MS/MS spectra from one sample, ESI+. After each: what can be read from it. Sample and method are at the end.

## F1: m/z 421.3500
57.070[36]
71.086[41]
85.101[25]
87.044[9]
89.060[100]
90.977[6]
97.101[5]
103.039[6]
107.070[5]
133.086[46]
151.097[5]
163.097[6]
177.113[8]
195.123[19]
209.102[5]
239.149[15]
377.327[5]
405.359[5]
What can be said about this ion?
C23H49O6+; most likely C23H48O6 as [M+H]+. No structure assigned. Observed at 292 s.
Possible structures for C23H48O6 [M+H]+ (probability): 2-[2-[2-[2-(2-tridecoxyethoxy)ethoxy]ethoxy]ethoxy]ethanol, CCCCCCCCCCCCCOCCOCCOCCOCCOCCO (0.48); something else (0.52)
Assigned peaks: 57.070 = C4H9+; 71.086 = C5H11+; 85.101 = C6H13+; 87.044 = C4H7O2+; 97.101 = C7H13+; 103.039 = C4H7O3+; 107.070 = C4H11O3+; 151.097 = C6H15O4+; 163.097 = C7H15O4+; 195.123 = C8H19O5+; 209.102 = C8H17O6+; 239.149 = C10H23O6+; 377.327 = C21H45O5+

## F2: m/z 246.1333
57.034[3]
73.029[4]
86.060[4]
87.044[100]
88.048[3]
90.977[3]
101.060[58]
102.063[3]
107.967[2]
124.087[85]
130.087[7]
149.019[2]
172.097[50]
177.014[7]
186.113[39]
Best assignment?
C11H20NO5+; most likely C11H19NO5 as [M+H]+. No structure assigned. Observed at 382 s.
Possible structures for C11H19NO5 [M+H]+ (probability): CCC(=O)OCCN(CCOC(C)=O)C(C)=O (in silico) (0.14); CCC(=O)N(CCOC(C)=O)CCOC(C)=O (in silico) (0.05); something else (0.81)
Assigned peaks: 87.044 = C4H7O2+; 101.060 = C5H9O2+; 130.087 = C6H12NO2+; 172.097 = C8H14NO3+; 186.113 = C9H16NO3+

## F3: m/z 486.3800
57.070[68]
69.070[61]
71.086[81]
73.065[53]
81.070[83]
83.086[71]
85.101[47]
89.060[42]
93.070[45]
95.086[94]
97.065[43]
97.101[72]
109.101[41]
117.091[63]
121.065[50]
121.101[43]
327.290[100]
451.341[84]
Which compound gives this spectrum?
C27H52NO6+; most likely C27H48O6 as [M+NH4]+. No structure assigned. Observed at 299 s.
Assigned peaks: 57.070 = C4H9+; 69.070 = C5H9+; 71.086 = C5H11+; 73.065 = C4H9O+; 81.070 = C6H9+; 83.086 = C6H11+; 85.101 = C6H13+; 93.070 = C7H9+; 95.086 = C7H11+; 97.065 = C6H9O+; 97.101 = C7H13+; 109.101 = C8H13+; 117.091 = C6H13O2+; 121.065 = C8H9O+; 121.101 = C9H13+; 327.290 = C20H39O3+; 451.341 = C27H47O5+

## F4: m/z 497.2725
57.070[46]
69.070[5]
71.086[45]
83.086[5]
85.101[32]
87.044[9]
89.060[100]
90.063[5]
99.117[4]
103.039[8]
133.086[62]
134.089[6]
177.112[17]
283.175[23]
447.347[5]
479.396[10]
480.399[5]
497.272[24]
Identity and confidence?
C24H42NaO9+; most likely C24H42O9 as [M+Na]+. No structure assigned. Observed at 286 s.
Assigned peaks: 57.070 = C4H9+; 69.070 = C5H9+; 71.086 = C5H11+; 83.086 = C6H11+; 85.101 = C6H13+; 87.044 = C4H7O2+; 89.060 = C4H9O2+; 99.117 = C7H15+; 103.039 = C4H7O3+; 133.086 = C6H13O3+; 177.112 = C8H17O4+; 283.175 = C12H27O7+; 497.272 = C24H42NaO9+ (precursor)

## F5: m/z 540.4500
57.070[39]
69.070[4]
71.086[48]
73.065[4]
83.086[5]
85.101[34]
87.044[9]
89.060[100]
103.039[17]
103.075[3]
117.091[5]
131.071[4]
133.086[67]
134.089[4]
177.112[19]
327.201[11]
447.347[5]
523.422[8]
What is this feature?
C28H62NO8+; most likely C28H58O8 as [M+NH4]+. No structure assigned. Observed at 284 s.
Possible structures for C28H58O8 [M+NH4]+ (probability): CCCCCCCCCCCCCCOCCOCCOCCOCCOCCOCCOCCO (0.48); something else (0.52)
Assigned peaks: 57.070 = C4H9+; 69.070 = C5H9+; 71.086 = C5H11+; 73.065 = C4H9O+; 83.086 = C6H11+; 85.101 = C6H13+; 87.044 = C4H7O2+; 103.039 = C4H7O3+; 117.091 = C6H13O2+; 327.201 = C14H31O8+; 523.422 = C28H59O8+

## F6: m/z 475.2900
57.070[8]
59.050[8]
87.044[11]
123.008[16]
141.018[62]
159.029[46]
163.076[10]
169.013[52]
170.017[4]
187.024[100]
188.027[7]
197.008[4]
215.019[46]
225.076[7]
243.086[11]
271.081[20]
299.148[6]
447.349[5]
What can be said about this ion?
C24H43O9+; most likely C24H42O9 as [M+H]+. No structure assigned. Observed at 286 s.
Assigned peaks: 57.070 = C4H9+; 59.050 = C3H7O+; 87.044 = C4H7O2+; 141.018 = C6H5O4+; 159.029 = C6H7O5+; 163.076 = C10H11O2+; 169.013 = C7H5O5+; 187.024 = C7H7O6+; 197.008 = C8H5O6+; 215.019 = C8H7O7+; 225.076 = C11H13O5+; 243.086 = C11H15O6+; 299.148 = C15H23O6+

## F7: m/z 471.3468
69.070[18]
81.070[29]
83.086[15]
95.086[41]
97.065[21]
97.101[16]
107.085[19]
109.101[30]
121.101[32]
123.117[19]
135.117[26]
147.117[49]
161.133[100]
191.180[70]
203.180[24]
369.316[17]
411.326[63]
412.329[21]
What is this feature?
Level 3: related to the [M+H]+ ion of Ursolic acid 3-acetate, CC(=O)OC1CCC2(C)C(CCC3(C)C2CC=C2C4C(C)C(C)CCC4(C(=O)O)CCC23C)C1(C)C, with -C2H4 (-28.0313 Da). (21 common, 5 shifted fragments) That gives C30H46O4 ([M+H]+). The formula is firmer than the structure. Observed at 300 s.
Assigned peaks: 69.070 = C5H9+; 81.070 = C6H9+; 83.086 = C6H11+; 95.086 = C7H11+; 97.101 = C7H13+; 107.085 = C8H11+; 109.101 = C8H13+; 121.101 = C9H13+; 123.117 = C9H15+; 135.117 = C10H15+; 147.117 = C11H15+; 161.133 = C12H17+; 191.180 = C14H23+; 203.180 = C15H23+; 411.326 = C28H43O2+

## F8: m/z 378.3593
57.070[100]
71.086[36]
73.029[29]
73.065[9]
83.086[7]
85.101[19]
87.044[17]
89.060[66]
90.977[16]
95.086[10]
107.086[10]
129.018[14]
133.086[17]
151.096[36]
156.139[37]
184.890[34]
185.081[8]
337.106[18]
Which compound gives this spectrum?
Composition C21H48NO4+; not identified further. Observed at 318 s.
Assigned peaks: 57.070 = C4H9+; 71.086 = C5H11+; 73.029 = C3H5O2+; 73.065 = C4H9O+; 83.086 = C6H11+; 85.101 = C6H13+; 87.044 = C4H7O2+; 95.086 = C7H11+; 107.086 = C8H11+; 151.096 = C6H15O4+; 156.139 = C9H18NO+

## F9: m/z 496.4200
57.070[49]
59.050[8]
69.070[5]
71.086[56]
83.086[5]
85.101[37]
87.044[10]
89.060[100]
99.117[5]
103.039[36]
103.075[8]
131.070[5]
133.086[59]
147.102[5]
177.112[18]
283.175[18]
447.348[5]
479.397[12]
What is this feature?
C26H58NO7+; most likely C26H54O7 as [M+NH4]+. No structure assigned. Observed at 283 s.
Possible structures for C26H54O7 [M+NH4]+ (probability): 3,6,9,12,15,18-Hexaoxadotriacontan-1-ol, CCCCCCCCCCCCCCOCCOCCOCCOCCOCCOCCO (0.48); something else (0.52)
Assigned peaks: 57.070 = C4H9+; 59.050 = C3H7O+; 69.070 = C5H9+; 71.086 = C5H11+; 83.086 = C6H11+; 85.101 = C6H13+; 87.044 = C4H7O2+; 99.117 = C7H15+; 103.039 = C4H7O3+; 103.075 = C5H11O2+; 131.070 = C6H11O3+; 147.102 = C7H15O3+; 283.175 = C12H27O7+; 479.397 = C26H55O7+

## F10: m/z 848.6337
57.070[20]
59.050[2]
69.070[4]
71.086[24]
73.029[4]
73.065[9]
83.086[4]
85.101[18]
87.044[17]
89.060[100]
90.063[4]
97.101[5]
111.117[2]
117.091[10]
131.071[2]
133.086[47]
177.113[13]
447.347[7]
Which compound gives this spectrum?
C42H90NO15+; most likely C42H86O15 as [M+NH4]+. No structure assigned. Observed at 296 s.
Possible structures for C42H86O15 [M+NH4]+ (probability): CCCCCCCCCCCCCCOCCOCCOCCOCCOCCOCCOCCOCCOCCOCCOCCOCCOCCOCCO (0.30); something else (0.70)
Assigned peaks: 57.070 = C4H9+; 71.086 = C5H11+; 73.029 = C3H5O2+; 73.065 = C4H9O+; 83.086 = C6H11+; 85.101 = C6H13+; 87.044 = C4H7O2+; 89.060 = C4H9O2+; 97.101 = C7H13+; 117.091 = C6H13O2+; 133.086 = C6H13O3+; 177.113 = C8H17O4+; 447.347 = C28H47O4+

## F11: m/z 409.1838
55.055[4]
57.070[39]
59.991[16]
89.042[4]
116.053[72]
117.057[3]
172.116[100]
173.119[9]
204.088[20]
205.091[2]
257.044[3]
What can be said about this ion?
Unknown. Observed at 325 s.

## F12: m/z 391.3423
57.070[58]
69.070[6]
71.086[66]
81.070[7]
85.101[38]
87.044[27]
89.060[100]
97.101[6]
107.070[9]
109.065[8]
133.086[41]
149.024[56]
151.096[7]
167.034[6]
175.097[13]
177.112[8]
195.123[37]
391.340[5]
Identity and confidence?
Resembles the [M+H]+ spectrum of 3,6,9,12-Tetraoxatetracosan-1-ol (CCCCCCCCCCCCOCCOCCOCCOCCO, m/z 363.3105); the precursor differs by +C2H4. (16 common, 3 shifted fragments) That gives C22H46O5 ([M+H]+). Reads as C2H4 more (chain two carbons longer, or two methyls). The scaffold is a hypothesis. Observed at 292 s.
Assigned peaks: 57.070 = C4H9+; 69.070 = C5H9+; 71.086 = C5H11+; 85.101 = C6H13+; 87.044 = C4H7O2+; 97.101 = C7H13+; 107.070 = C4H11O3+; 151.096 = C6H15O4+; 195.123 = C8H19O5+; 391.340 = C22H47O5+ (precursor)

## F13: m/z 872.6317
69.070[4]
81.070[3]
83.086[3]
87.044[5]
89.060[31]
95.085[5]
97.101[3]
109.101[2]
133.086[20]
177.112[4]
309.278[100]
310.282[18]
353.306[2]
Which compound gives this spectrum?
C44H90NO15+; most likely C44H86O15 as [M+NH4]+. No structure assigned. Observed at 311 s.
Possible structures for C44H86O15 [M+NH4]+ (probability): CCCCCCCCC=CCCCCCCCC(=O)OCCOCCOCCOCCOCCOCCOCCOCCOCCOCCOCCOCCOCCO (in silico) (0.20); something else (0.80)
Assigned peaks: 87.044 = C4H7O2+; 89.060 = C4H9O2+; 95.085 = C7H11+; 133.086 = C6H13O3+; 177.112 = C8H17O4+; 309.278 = C20H37O2+

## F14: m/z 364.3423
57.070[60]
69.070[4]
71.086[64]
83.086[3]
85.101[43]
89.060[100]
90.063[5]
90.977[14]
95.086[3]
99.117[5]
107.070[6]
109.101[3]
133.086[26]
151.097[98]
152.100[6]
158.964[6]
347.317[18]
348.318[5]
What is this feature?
C20H46NO4+; most likely C20H42O4 as [M+NH4]+. No structure assigned. Observed at 290 s.
Possible structures for C20H42O4 [M+NH4]+ (probability): 2-[2-(2-tetradecoxyethoxy)ethoxy]ethanol, CCCCCCCCCCCCCCOCCOCCOCCO (0.44); something else (0.56)
Assigned peaks: 57.070 = C4H9+; 71.086 = C5H11+; 85.101 = C6H13+; 99.117 = C7H15+; 107.070 = C4H11O3+; 151.097 = C6H15O4+; 347.317 = C20H43O4+

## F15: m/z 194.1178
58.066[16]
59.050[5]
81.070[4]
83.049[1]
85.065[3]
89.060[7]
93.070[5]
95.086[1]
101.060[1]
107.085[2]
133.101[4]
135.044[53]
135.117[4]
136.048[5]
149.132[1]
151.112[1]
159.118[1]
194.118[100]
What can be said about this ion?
Composition C11H16NO2+; not identified further. Observed at 305 s.
Possible structures for C11H16NO2 [M]+ (probability): (4-carboxyphenyl)methyl-trimethylazanium, C[N+](C)(C)Cc1ccc(C(=O)O)cc1 (0.15); something else (0.85)
Assigned peaks: 58.066 = C3H8N+; 59.050 = C3H7O+; 81.070 = C6H9+; 85.065 = C5H9O+; 93.070 = C7H9+; 133.101 = C10H13+; 135.044 = C8H7O2+; 135.117 = C10H15+; 194.118 = C11H16NO2+ (precursor)

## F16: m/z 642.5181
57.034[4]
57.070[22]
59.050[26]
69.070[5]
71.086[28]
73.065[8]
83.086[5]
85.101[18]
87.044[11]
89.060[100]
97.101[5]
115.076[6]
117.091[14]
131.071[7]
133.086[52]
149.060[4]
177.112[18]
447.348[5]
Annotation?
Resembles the [M+NH4]+ spectrum of Polidocanol (CCCCCCCCCCCCOCCOCCOCCOCCOCCOCCOCCOCCOCCO, m/z 600.4681); the precursor differs by +C3H6. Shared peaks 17, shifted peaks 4. That gives C33H68O10 ([M+NH4]+). Suggests C3H6 more (longer chain). The scaffold is a hypothesis. Observed at 312 s.
Assigned peaks: 57.070 = C4H9+; 69.070 = C5H9+; 71.086 = C5H11+; 73.065 = C4H9O+; 83.086 = C6H11+; 85.101 = C6H13+; 87.044 = C4H7O2+; 89.060 = C4H9O2+; 97.101 = C7H13+; 117.091 = C6H13O2+; 131.071 = C6H11O3+; 133.086 = C6H13O3+; 177.112 = C8H17O4+

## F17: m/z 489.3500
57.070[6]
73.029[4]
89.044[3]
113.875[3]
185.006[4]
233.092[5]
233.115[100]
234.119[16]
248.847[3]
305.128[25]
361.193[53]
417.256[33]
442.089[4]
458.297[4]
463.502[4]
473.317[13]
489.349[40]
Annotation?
Not annotated. Observed at 336 s.

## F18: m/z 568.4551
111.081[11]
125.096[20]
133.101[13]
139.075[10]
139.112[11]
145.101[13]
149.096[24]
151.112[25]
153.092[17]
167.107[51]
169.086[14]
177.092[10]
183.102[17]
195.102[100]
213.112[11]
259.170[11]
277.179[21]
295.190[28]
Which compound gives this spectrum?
C33H62NO6+; most likely C33H58O6 as [M+NH4]+. No structure assigned. Observed at 344 s.
Assigned peaks: 111.081 = C7H11O+; 125.096 = C8H13O+; 133.101 = C10H13+; 139.075 = C8H11O2+; 139.112 = C9H15O+; 145.101 = C11H13+; 149.096 = C10H13O+; 151.112 = C10H15O+; 153.092 = C9H13O2+; 167.107 = C10H15O2+; 169.086 = C9H13O3+; 177.092 = C11H13O2+; 183.102 = C10H15O3+; 195.102 = C11H15O3+; 213.112 = C11H17O4+; 259.170 = C17H23O2+; 277.179 = C17H25O3+; 295.190 = C17H27O4+

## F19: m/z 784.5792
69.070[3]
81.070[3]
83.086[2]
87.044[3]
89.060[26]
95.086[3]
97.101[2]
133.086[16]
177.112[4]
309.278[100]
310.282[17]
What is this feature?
C40H82NO13+; most likely C40H78O13 as [M+NH4]+. No structure assigned. Observed at 312 s.
Possible structures for C40H78O13 [M+NH4]+ (probability): CCCCCCCCC=CCCCCCCCC(=O)OCCOCCOCCOCCOCCOCCOCCOCCOCCOCCOCCO (in silico) (0.20); something else (0.80)
Assigned peaks: 89.060 = C4H9O2+; 133.086 = C6H13O3+; 309.278 = C20H37O2+

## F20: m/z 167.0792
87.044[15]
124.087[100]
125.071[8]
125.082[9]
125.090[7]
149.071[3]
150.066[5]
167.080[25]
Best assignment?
No annotation. Observed at 374 s.

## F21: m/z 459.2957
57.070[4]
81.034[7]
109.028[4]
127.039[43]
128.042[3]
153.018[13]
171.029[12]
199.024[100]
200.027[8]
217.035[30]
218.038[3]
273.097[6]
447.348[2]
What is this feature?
C24H43O8+; most likely C24H42O8 as [M+H]+. No structure assigned. Observed at 303 s.
Possible structures for C24H42O8 [M+H]+ (probability): tetrabutyl butane-1,2,3,4-tetracarboxylate, CCCCOC(=O)CC(C(=O)OCCCC)C(CC(=O)OCCCC)C(=O)OCCCC (0.37); tetrakis(2-methylpropyl) butane-1,2,3,4-tetracarboxylate, CC(C)COC(=O)CC(C(=O)OCC(C)C)C(CC(=O)OCC(C)C)C(=O)OCC(C)C (0.13); tetrabutan-2-yl butane-1,2,3,4-tetracarboxylate, CCC(C)OC(=O)CC(C(=O)OC(C)CC)C(CC(=O)OC(C)CC)C(=O)OC(C)CC (0.04); tetratert-butyl butane-1,2,3,4-tetracarboxylate, CC(C)(C)OC(=O)CC(C(=O)OC(C)(C)C)C(CC(=O)OC(C)(C)C)C(=O)OC(C)(C)C (0.03); something else (0.43)
Assigned peaks: 57.070 = C4H9+; 81.034 = C5H5O+; 127.039 = C6H7O3+; 153.018 = C7H5O4+; 171.029 = C7H7O5+; 199.024 = C8H7O6+; 217.035 = C8H9O7+; 273.097 = C12H17O7+

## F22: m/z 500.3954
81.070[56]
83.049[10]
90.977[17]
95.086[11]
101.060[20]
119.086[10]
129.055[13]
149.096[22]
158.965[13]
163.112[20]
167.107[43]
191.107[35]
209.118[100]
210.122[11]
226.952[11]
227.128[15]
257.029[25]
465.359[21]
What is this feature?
C28H54NO6+; most likely C28H50O6 as [M+NH4]+. No structure assigned. Observed at 324 s.
Assigned peaks: 81.070 = C6H9+; 83.049 = C5H7O+; 95.086 = C7H11+; 101.060 = C5H9O2+; 119.086 = C9H11+; 129.055 = C6H9O3+; 149.096 = C10H13O+; 163.112 = C11H15O+; 167.107 = C10H15O2+; 191.107 = C12H15O2+; 209.118 = C12H17O3+; 227.128 = C12H19O4+; 465.359 = C28H49O5+

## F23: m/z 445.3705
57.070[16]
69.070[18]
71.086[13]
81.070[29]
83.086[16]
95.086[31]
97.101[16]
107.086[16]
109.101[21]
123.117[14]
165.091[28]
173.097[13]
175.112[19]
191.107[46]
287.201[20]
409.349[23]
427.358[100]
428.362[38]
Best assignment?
C29H49O3+; most likely C29H48O3 as [M+H]+. No structure assigned. Observed at 311 s.
Assigned peaks: 57.070 = C4H9+; 69.070 = C5H9+; 71.086 = C5H11+; 81.070 = C6H9+; 83.086 = C6H11+; 95.086 = C7H11+; 97.101 = C7H13+; 107.086 = C8H11+; 109.101 = C8H13+; 123.117 = C9H15+; 165.091 = C10H13O2+; 173.097 = C12H13O+; 175.112 = C12H15O+; 191.107 = C12H15O2+; 287.201 = C19H27O2+; 409.349 = C29H45O+; 427.358 = C29H47O2+

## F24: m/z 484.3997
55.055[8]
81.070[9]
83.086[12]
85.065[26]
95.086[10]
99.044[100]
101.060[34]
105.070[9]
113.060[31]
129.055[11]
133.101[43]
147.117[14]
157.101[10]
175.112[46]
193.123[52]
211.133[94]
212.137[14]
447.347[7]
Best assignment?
C28H54NO5+; most likely C28H50O5 as [M+NH4]+. No structure assigned. Observed at 336 s.
Assigned peaks: 55.055 = C4H7+; 81.070 = C6H9+; 83.086 = C6H11+; 85.065 = C5H9O+; 95.086 = C7H11+; 99.044 = C5H7O2+; 101.060 = C5H9O2+; 105.070 = C8H9+; 113.060 = C6H9O2+; 129.055 = C6H9O3+; 133.101 = C10H13+; 147.117 = C11H15+; 157.101 = C12H13+; 175.112 = C12H15O+; 193.123 = C12H17O2+; 211.133 = C12H19O3+

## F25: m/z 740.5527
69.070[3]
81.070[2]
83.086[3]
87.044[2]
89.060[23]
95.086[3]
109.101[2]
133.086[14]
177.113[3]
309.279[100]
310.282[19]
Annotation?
C38H78NO12+; most likely C38H74O12 as [M+NH4]+. No structure assigned. Likely class: Fatty Acyls. Observed at 313 s.
Possible structures for C38H74O12 [M+NH4]+ (probability): CCCCCCCCC=CCCCCCCCC(=O)OCCOCCOCCOCCOCCOCCOCCOCCOCCOCCO (in silico) (0.22); something else (0.78)
Assigned peaks: 89.060 = C4H9O2+; 133.086 = C6H13O3+; 309.279 = C20H37O2+

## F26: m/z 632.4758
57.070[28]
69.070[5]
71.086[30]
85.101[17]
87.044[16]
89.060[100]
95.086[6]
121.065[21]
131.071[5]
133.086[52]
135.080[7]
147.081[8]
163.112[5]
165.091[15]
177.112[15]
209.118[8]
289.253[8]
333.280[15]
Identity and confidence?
Level 3: related to the [M+NH4]+ ion of Nonoxynol-9, CCCCCCCCCc1ccc(OCCOCCOCCOCCOCCOCCOCCOCCOCCO)cc1, with +CH2 -O (-1.9793 Da). (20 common, 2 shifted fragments) Formula C34H62O9, [M+NH4]+. The formula is firmer than the structure. Observed at 298 s.
Assigned peaks: 57.070 = C4H9+; 71.086 = C5H11+; 85.101 = C6H13+; 87.044 = C4H7O2+; 121.065 = C8H9O+; 131.071 = C6H11O3+; 135.080 = C9H11O+; 147.081 = C10H11O+; 163.112 = C11H15O+; 165.091 = C10H13O2+; 209.118 = C12H17O3+; 289.253 = C20H33O+; 333.280 = C22H37O2+

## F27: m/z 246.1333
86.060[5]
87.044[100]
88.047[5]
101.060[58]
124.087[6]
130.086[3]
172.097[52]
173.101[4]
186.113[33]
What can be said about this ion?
C11H20NO5+; most likely C11H19NO5 as [M+H]+. No structure assigned. Observed at 351 s.
Possible structures for C11H19NO5 [M+H]+ (probability): CCC(=O)OCCN(CCOC(C)=O)C(C)=O (in silico) (0.14); CCC(=O)N(CCOC(C)=O)CCOC(C)=O (in silico) (0.05); something else (0.81)
Assigned peaks: 86.060 = C4H8NO+; 87.044 = C4H7O2+; 101.060 = C5H9O2+; 172.097 = C8H14NO3+; 186.113 = C9H16NO3+

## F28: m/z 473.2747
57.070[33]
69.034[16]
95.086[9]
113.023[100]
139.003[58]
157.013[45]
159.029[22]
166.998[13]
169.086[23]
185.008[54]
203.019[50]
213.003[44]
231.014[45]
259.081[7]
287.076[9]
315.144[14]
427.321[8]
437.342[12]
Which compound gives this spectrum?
C24H41O9+; most likely C24H40O9 as [M+H]+. No structure assigned. Observed at 297 s.
Possible structures for C24H40O9 [M+H]+ (probability): tetrabutyl oxolane-2,3,4,5-tetracarboxylate, CCCCOC(=O)C1OC(C(=O)OCCCC)C(C(=O)OCCCC)C1C(=O)OCCCC (0.07); tetrakis(2-methylpropyl) oxolane-2,3,4,5-tetracarboxylate, CC(C)COC(=O)C1OC(C(=O)OCC(C)C)C(C(=O)OCC(C)C)C1C(=O)OCC(C)C (0.03); something else (0.90)
Assigned peaks: 57.070 = C4H9+; 69.034 = C4H5O+; 95.086 = C7H11+; 113.023 = C5H5O3+; 157.013 = C6H5O5+; 159.029 = C6H7O5+; 169.086 = C9H13O3+; 185.008 = C7H5O6+; 203.019 = C7H7O7+; 213.003 = C8H5O7+; 231.014 = C8H7O8+; 259.081 = C11H15O7+; 287.076 = C12H15O8+; 315.144 = C15H23O7+

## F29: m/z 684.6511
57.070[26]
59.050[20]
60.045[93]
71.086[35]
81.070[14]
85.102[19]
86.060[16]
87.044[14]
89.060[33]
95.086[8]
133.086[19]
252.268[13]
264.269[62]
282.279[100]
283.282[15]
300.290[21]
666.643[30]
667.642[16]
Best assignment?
C42H86NO5+; most likely C42H85NO5 as [M+H]+. No structure assigned. Likely class: Sphingolipids. Observed at 321 s.
Assigned peaks: 57.070 = C4H9+; 59.050 = C3H7O+; 60.045 = C2H6NO+; 71.086 = C5H11+; 81.070 = C6H9+; 85.102 = C6H13+; 86.060 = C4H8NO+; 87.044 = C4H7O2+; 95.086 = C7H11+; 252.268 = C17H34N+; 264.269 = C18H34N+; 282.279 = C18H36NO+; 300.290 = C18H38NO2+; 666.643 = C42H84NO4+

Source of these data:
Organism: Homo sapiens
MS platform: Q Exactive
Time: day 1
Method: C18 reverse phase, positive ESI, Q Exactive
Material: arm skin swab
Extract: ethanol-water (9:1)
